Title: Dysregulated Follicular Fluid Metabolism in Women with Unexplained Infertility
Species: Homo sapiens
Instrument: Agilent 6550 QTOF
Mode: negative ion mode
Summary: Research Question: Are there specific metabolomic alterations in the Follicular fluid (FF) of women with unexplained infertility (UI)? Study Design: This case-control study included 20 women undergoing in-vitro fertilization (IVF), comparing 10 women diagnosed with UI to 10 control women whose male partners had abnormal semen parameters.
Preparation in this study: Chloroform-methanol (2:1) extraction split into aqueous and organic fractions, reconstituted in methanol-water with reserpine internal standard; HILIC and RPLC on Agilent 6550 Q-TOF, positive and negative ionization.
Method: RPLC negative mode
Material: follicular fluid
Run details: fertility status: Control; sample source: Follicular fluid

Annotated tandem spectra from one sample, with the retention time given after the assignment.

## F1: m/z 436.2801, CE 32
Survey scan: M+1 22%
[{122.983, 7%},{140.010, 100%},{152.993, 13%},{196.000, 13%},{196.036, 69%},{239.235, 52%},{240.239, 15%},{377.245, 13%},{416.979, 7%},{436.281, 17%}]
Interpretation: The ion is C21H43NO6P-. (p = 0.94). Eluted at 537 s.

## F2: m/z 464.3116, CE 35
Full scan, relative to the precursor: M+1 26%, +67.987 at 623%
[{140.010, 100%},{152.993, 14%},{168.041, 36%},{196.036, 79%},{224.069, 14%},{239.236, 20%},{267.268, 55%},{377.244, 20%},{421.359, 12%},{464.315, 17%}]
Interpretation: The ion is C23H47NO6P-. (p = 0.96). Eluted at 572 s.

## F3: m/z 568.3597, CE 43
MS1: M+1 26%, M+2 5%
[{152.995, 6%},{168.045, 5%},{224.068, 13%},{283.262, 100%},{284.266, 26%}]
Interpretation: [M+HCOO]- of LPC 18:0, C26H54NO7P. (p = 0.95). Eluted at 576 s.

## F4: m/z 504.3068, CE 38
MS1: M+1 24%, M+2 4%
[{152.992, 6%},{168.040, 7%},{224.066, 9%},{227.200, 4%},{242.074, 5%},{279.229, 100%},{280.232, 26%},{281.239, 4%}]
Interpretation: Ion C25H47NO7P-, likely [M-H]- of C25H48NO7P; structure open. (p = 0.96). Eluted at 512 s.
Structure candidates for C25H48NO7P [M-H]-, most likely first: CCCCCC=CCC=CCCCCCCCC(=O)OCC(O)COP(=O)(O)OCCN(C)C (in silico) 13% | CCCCCC=CCC=CCCCCCCCC(=O)OC(CO)COP(=O)(O)OCCN(C)C 13% | something else 74%

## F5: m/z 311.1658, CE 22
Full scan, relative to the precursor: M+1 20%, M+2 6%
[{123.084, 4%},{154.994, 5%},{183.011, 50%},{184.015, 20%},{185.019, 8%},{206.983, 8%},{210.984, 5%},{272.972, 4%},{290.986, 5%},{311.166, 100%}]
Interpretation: Ion C17H27O3S-, likely [M-H]- of C17H28O3S; structure open. (p = 0.96). Eluted at 547 s.
Structure candidates for C17H28O3S [M-H]-, most likely first: 4-undecylbenzenesulfonic acid, CCCCCCCCCCCc1ccc(S(=O)(=O)O)cc1 36% | 4-undecan-3-ylbenzenesulfonic acid, CCCCCCCCC(CC)c1ccc(S(=O)(=O)O)cc1 4% | something else 60%
